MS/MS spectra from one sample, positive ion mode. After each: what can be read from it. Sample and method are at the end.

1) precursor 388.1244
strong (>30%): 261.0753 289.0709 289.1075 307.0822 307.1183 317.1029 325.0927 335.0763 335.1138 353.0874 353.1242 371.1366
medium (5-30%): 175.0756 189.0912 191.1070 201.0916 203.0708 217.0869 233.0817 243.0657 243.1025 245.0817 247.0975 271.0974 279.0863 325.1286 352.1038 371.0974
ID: Likely formula C16H18O10 ([M+NH4]+, ion C16H22NO10+). It comes off at 136 s.
Peak assignments: 371.0974 = C16H19O10+ loss of NH3 | 353.0874 = C16H17O9+ loss of H2O + NH3 | 352.1038 = C16H18NO8+ loss of 2 H2O | 335.0763 = C16H15O8+ loss of 2 H2O + NH3 | 325.0927 = C15H17O8+ loss of CH5NO2 | 307.0822 = C15H15O7+ loss of CH7NO3 | 289.0709 = C15H13O6+ loss of CH9NO4 | 279.0863 = C14H15O6+ loss of C2H7NO4 | 261.0753 = C14H13O5+ loss of C2H9NO5 | 247.0975 = C14H15O4+ loss of C2H7NO6 | 245.0817 = C14H13O4+ loss of C2H9NO6 | 243.1025 = C15H15O3+ loss of CH7NO7 | 243.0657 = C14H11O4+ loss of C2H11NO6 | 233.0817 = C13H13O4+ loss of C3H9NO6 | 217.0869 = C13H13O3+ loss of C3H9NO7 | 203.0708 = C12H11O3+ loss of C4H11NO7 | 201.0916 = C13H13O2+ loss of C3H9NO8 | 191.1070 = C12H15O2+ loss of C4H7NO8 | 189.0912 = C12H13O2+ loss of C4H9NO8 | 175.0756 = C11H11O2+

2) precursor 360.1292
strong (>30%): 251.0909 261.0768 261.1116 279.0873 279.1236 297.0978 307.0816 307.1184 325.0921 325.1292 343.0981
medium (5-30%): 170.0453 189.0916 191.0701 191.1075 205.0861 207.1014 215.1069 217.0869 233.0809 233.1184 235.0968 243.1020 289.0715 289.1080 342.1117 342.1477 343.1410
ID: Likely formula C15H18O9 ([M+NH4]+, ion C15H22NO9+). It comes off at 159 s.
Peak assignments: 325.0921 = C15H17O8+ loss of H2O + NH3 | 307.0816 = C15H15O7+ loss of 2 H2O + NH3 | 297.0978 = C14H17O7+ loss of CH5NO2 | 289.0715 = C15H13O6+ loss of H9NO3 | 279.0873 = C14H15O6+ loss of CH7NO3 | 261.0768 = C14H13O5+ loss of CH9NO4 | 251.0909 = C13H15O5+ loss of C2H7NO4 | 235.0968 = C13H15O4+ loss of C2H7NO5 | 233.1184 = C14H17O3+ loss of CH5NO6 | 233.0809 = C13H13O4+ loss of C2H9NO5 | 217.0869 = C13H13O3+ loss of C2H9NO6 | 215.1069 = C14H15O2+ loss of CH7NO7 | 207.1014 = C12H15O3+ loss of C3H7NO6 | 205.0861 = C12H13O3+ loss of C3H9NO6 | 191.1075 = C12H15O2+ loss of C3H7NO7 | 191.0701 = C11H11O3+ loss of C4H11NO6 | 189.0916 = C12H13O2+ loss of C3H9NO7 | 170.0453 = C7H8NO4+ loss of C8H14O5

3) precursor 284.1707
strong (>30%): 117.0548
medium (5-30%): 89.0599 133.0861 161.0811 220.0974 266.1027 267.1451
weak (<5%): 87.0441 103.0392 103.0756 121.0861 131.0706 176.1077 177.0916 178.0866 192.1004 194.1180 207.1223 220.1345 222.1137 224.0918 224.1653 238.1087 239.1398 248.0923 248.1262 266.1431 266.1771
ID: Likely formula C11H22O7 ([M+NH4]+, ion C11H26NO7+). Likely class: Carboxylic acids and derivatives. It comes off at 205 s.
Peak assignments: 267.1451 = C11H23O7+ loss of NH3 | 133.0861 = C6H13O3+ loss of C5H13NO4 | 117.0548 = C5H9O3+ loss of C6H17NO4 | 103.0756 = C5H11O2+ loss of C6H15NO5 | 89.0599 = C4H9O2+ loss of C7H17NO5

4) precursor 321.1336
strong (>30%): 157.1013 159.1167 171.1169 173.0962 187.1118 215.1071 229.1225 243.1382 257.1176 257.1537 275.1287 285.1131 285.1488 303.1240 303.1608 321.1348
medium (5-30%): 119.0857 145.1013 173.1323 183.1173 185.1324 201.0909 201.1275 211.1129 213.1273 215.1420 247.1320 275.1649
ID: Composition C17H21O6+; not identified further. It comes off at 308 s.
Peak assignments: 321.1348 = C17H21O6+ (precursor) | 303.1240 = C17H19O5+ loss of H2O | 285.1131 = C17H17O4+ loss of 2 H2O | 275.1287 = C16H19O4+ loss of CH2O2 | 257.1176 = C16H17O3+ loss of CH2O2 + H2O | 243.1382 = C16H19O2+ loss of CH2O4 | 229.1225 = C15H17O2+ loss of C2H4O4 | 215.1071 = C14H15O2+ loss of C3H6O4 | 213.1273 = C15H17O+ loss of C2H4O5 | 211.1129 = C15H15O+ loss of C2H6O5 | 201.1275 = C14H17O+ loss of C3H4O5 | 201.0909 = C13H13O2+ loss of C4H8O4 | 187.1118 = C13H15O+ loss of C4H6O5 | 185.1324 = C14H17+ loss of C3H4O6 | 183.1173 = C14H15+ loss of C3H6O6 | 173.1323 = C13H17+ loss of C4H4O6 | 173.0962 = C12H13O+ loss of C5H8O5 | 171.1169 = C13H15+ loss of C4H6O6 | 159.1167 = C12H15+ loss of C5H6O6 | 157.1013 = C12H13+ loss of C5H8O6 | 145.1013 = C11H13+ loss of C6H8O6 | 119.0857 = C9H11+

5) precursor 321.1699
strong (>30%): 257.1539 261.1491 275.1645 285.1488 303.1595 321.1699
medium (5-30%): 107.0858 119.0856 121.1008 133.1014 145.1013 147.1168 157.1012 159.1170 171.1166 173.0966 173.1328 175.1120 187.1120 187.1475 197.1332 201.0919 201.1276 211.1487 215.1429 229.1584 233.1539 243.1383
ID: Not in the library, but it fragments like Burrodin (C=C1C(=O)OC2CC(C)C3C(O)CC(=O)C3(C)CC12) offset by +56.0262 = +C3H4O. So [M+H]+ of C18H24O5. The formula is firmer than the structure. It comes off at 442 s.
Peak assignments: 321.1699 = C18H25O5+ (precursor) | 303.1595 = C18H23O4+ loss of H2O | 285.1488 = C18H21O3+ loss of 2 H2O | 275.1645 = C17H23O3+ loss of CH2O2 | 261.1491 = C16H21O3+ loss of C2H4O2 | 257.1539 = C17H21O2+ loss of CH2O2 + H2O | 243.1383 = C16H19O2+ loss of C2H6O3 | 233.1539 = C15H21O2+ loss of C3H4O3 | 229.1584 = C16H21O+ loss of C2H4O4 | 215.1429 = C15H19O+ loss of C3H6O4 | 201.1276 = C14H17O+ loss of C4H8O4 | 187.1120 = C13H15O+ loss of C5H10O4 | 175.1120 = C12H15O+ loss of C6H10O4 | 173.1328 = C13H17+ loss of C5H8O5 | 173.0966 = C12H13O+ loss of C6H12O4 | 159.1170 = C12H15+ loss of C6H10O5 | 157.1012 = C12H13+ loss of C6H12O5 | 147.1168 = C11H15+ loss of C7H10O5 | 145.1013 = C11H13+ loss of C7H12O5 | 133.1014 = C10H13+ loss of C8H12O5 | 121.1008 = C9H13+ | 119.0856 = C9H11+ | 107.0858 = C8H11+

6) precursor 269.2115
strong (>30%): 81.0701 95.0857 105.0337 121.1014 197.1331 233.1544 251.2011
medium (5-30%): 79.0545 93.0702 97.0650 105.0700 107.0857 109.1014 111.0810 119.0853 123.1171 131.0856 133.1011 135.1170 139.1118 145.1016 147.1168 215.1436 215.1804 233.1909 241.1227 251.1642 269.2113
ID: Composition C16H29O3+; not identified further. It comes off at 520 s.
Peak assignments: 269.2113 = C16H29O3+ (precursor) | 251.2011 = C16H27O2+ loss of H2O | 233.1909 = C16H25O+ loss of 2 H2O | 215.1804 = C16H23+ loss of 3 H2O | 147.1168 = C11H15+ loss of C5H14O3 | 145.1016 = C11H13+ loss of C5H16O3 | 139.1118 = C9H15O+ loss of C7H14O2 | 135.1170 = C10H15+ loss of C6H14O3 | 133.1011 = C10H13+ loss of C6H16O3 | 131.0856 = C10H11+ loss of C6H18O3 | 123.1171 = C9H15+ loss of C7H14O3 | 121.1014 = C9H13+ loss of C7H16O3 | 119.0853 = C9H11+ loss of C7H18O3 | 111.0810 = C7H11O+ loss of C9H18O2 | 109.1014 = C8H13+ loss of C8H16O3 | 107.0857 = C8H11+ loss of C8H18O3 | 105.0700 = C8H9+ loss of C8H20O3 | 105.0337 = C7H5O+ loss of C9H24O2 | 97.0650 = C6H9O+ loss of C10H20O2 | 95.0857 = C7H11+ loss of C9H18O3 | 93.0702 = C7H9+ loss of C9H20O3 | 81.0701 = C6H9+ loss of C10H20O3 | 79.0545 = C6H7+ loss of C10H22O3

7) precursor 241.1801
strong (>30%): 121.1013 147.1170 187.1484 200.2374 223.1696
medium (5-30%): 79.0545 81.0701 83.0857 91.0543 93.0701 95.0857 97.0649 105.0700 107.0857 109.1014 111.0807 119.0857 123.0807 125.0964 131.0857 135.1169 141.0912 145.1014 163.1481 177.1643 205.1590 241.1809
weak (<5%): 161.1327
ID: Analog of FA 18:2;O; mass difference -56.0626, -C4H8. Formula C14H24O3, [M+H]+. Treat the relationship as a lead only. It comes off at 549 s.
Peak assignments: 241.1809 = C14H25O3+ (precursor) | 223.1696 = C14H23O2+ loss of H2O | 205.1590 = C14H21O+ loss of 2 H2O | 187.1484 = C14H19+ loss of 3 H2O | 177.1643 = C13H21+ loss of CH2O2 + H2O | 163.1481 = C12H19+ loss of C2H6O3 | 161.1327 = C12H17+ loss of C2H8O3 | 147.1170 = C11H15+ loss of C3H10O3 | 145.1014 = C11H13+ loss of C3H12O3 | 141.0912 = C8H13O2+ loss of C6H12O | 135.1169 = C10H15+ loss of C4H10O3 | 131.0857 = C10H11+ loss of C4H14O3 | 125.0964 = C8H13O+ loss of C6H12O2 | 123.0807 = C8H11O+ loss of C6H14O2 | 121.1013 = C9H13+ loss of C5H12O3 | 119.0857 = C9H11+ loss of C5H14O3 | 111.0807 = C7H11O+ loss of C7H14O2 | 109.1014 = C8H13+ loss of C6H12O3 | 107.0857 = C8H11+ loss of C6H14O3 | 105.0700 = C8H9+ loss of C6H16O3 | 97.0649 = C6H9O+ loss of C8H16O2 | 95.0857 = C7H11+ loss of C7H14O3 | 93.0701 = C7H9+ loss of C7H16O3 | 91.0543 = C7H7+ loss of C7H18O3 | 83.0857 = C6H11+ loss of C8H14O3 | 81.0701 = C6H9+ loss of C8H16O3 | 79.0545 = C6H7+ loss of C8H18O3

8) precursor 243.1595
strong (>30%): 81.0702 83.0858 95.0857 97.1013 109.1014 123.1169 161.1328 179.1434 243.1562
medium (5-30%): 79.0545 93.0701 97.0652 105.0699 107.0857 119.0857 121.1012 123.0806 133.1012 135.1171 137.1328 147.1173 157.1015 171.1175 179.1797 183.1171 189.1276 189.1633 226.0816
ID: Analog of FA 12:2;O2; mass difference +14.0157, +CH2. That gives C13H22O4 ([M+H]+). The link is tentative. It comes off at 579 s.
Peak assignments: 189.1276 = C13H17O+ loss of 3 H2O | 179.1434 = C12H19O+ loss of CH2O2 + H2O | 171.1175 = C13H15+ loss of H8O4 | 161.1328 = C12H17+ loss of CH6O4 | 157.1015 = C12H13+ loss of CH10O4 | 147.1173 = C11H15+ loss of C2H8O4 | 137.1328 = C10H17+ loss of C3H6O4 | 135.1171 = C10H15+ loss of C3H8O4 | 133.1012 = C10H13+ loss of C3H10O4 | 123.1169 = C9H15+ loss of C4H8O4 | 123.0806 = C8H11O+ loss of C5H12O3 | 121.1012 = C9H13+ loss of C4H10O4 | 119.0857 = C9H11+ loss of C4H12O4 | 109.1014 = C8H13+ loss of C5H10O4 | 107.0857 = C8H11+ loss of C5H12O4 | 105.0699 = C8H9+ loss of C5H14O4 | 97.1013 = C7H13+ loss of C6H10O4 | 97.0652 = C6H9O+ loss of C7H14O3 | 95.0857 = C7H11+ loss of C6H12O4 | 93.0701 = C7H9+ loss of C6H14O4 | 83.0858 = C6H11+ loss of C7H12O4 | 81.0702 = C6H9+ loss of C7H14O4 | 79.0545 = C6H7+ loss of C7H16O4

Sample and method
Source given for the study: environmental samples
Instrument: Q Exactive
Run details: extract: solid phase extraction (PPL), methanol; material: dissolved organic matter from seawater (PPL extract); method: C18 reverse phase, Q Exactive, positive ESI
Dataset: Lab ETNP 2017 and 2018
MassIVE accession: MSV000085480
